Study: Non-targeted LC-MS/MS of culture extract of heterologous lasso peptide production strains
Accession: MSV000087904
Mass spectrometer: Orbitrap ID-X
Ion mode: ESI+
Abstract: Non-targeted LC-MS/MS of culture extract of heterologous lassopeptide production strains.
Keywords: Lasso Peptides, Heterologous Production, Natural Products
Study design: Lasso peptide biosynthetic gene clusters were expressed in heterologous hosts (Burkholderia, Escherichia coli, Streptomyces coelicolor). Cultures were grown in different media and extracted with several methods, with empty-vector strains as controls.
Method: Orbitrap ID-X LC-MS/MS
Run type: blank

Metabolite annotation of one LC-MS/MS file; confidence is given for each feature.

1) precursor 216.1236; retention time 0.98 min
56.0494 : 2 | 68.0494 : 6 = C4H6N+ | 70.0650 : 4 = C4H8N+ | 71.0685 : 3 | 84.0807 : 43 = C5H10N+ | 85.0647 : 2 | 86.0964 : 3 | 91.0541 : 19 = C7H7+ | 93.0698 : 17 = C7H9+ | 95.0489 : 5 = C6H7O+ | 96.0806 : 2 | 100.0756 : 3 | 103.0542 : 10 = C8H7+ | 105.0700 : 3 | 107.0493 : 4 = C7H7O+ | 121.0649 : 100 = C8H9O+ (C2H9NO3 lost) | 126.0914 : 5 = C7H12NO+ (C3H6O3 lost) | 131.0491 : 3 | 156.1021 : 8 = C8H14NO2+ (C2H4O2 lost) | 170.0963 : 3 | 188.1080 : 3 | 198.1132 : 4 | 216.1234 : 8 = C10H18NO4+ (precursor)
What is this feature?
Composition C10H18NO4+; not identified further. Confidence 0.99.

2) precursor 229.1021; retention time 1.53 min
70.0649 : 100 = C4H8N+ | 84.0442 : 2 | 86.0962 : 2 | 125.0708 : 12 = C6H9N2O+ | 153.1021 : 3 | 181.0973 : 23 = C9H13N2O2+ (CH4S lost)
Best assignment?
Ion C10H17N2O2S+, likely [M+H]+ of C10H16N2O2S; structure open. Class: Carboxylic acids and derivatives. Confidence 0.98.
Possible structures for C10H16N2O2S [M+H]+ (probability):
- 49% cyclo(methionylpropyl), CSCCC1NC(=O)C2CCCN2C1=O
- 51% other

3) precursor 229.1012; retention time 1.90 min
70.0649 : 100 = C4H8N+ | 84.0441 : 2 | 86.0962 : 3 | 125.0707 : 11 = C6H9N2O+ | 153.1022 : 2 | 181.0973 : 21 = C9H13N2O2+ (CH4S lost)
What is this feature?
Ion C10H17N2O2S+, likely [M+H]+ of C10H16N2O2S; structure open. Class: Carboxylic acids and derivatives. Confidence 0.98.
Possible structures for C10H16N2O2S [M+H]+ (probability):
- 49% cyclo(methionylpropyl), CSCCC1NC(=O)C2CCCN2C1=O
- 51% other

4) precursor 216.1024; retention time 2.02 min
68.0494 : 5 | 70.0650 : 3 | 84.0807 : 27 | 85.0646 : 2 | 86.0963 : 2 | 91.0542 : 20 = C7H7+ | 93.0698 : 16 = C7H9+ | 95.0491 : 4 = C6H7O+ | 103.0542 : 11 = C8H7+ | 107.0491 : 3 | 121.0649 : 100 = C8H9O+ (C5H5NO lost) | 126.0917 : 3 | 156.1022 : 3 | 170.0968 : 3 | 188.1065 : 2 | 198.1130 : 3
Identity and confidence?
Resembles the [M+H-H2O]+ spectrum of FA 8:2;O amide of tyramine (m/z 258.1489); the precursor differs by -C3H6. 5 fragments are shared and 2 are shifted. Ion formula C13H14NO2+. The link is tentative.

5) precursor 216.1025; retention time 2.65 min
68.0494 : 4 = C4H6N+ | 70.0651 : 3 | 84.0807 : 26 = C5H10N+ | 86.0963 : 2 | 91.0541 : 19 = C7H7+ | 93.0698 : 18 = C7H9+ | 95.0490 : 4 = C6H7O+ | 100.0755 : 3 | 103.0542 : 11 = C8H7+ | 105.0697 : 3 | 107.0494 : 3 | 121.0648 : 100 = C8H9O+ (C5H5NO lost) | 126.0916 : 3 | 156.1019 : 4 | 170.0959 : 2 | 188.1078 : 4 = C12H14NO+ (CO lost) | 198.0918 : 2 | 198.1124 : 2 | 216.1024 : 2 = C13H14NO2+ (precursor)
Which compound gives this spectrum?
Composition C13H14NO2+; not identified further. Confidence 1.00.
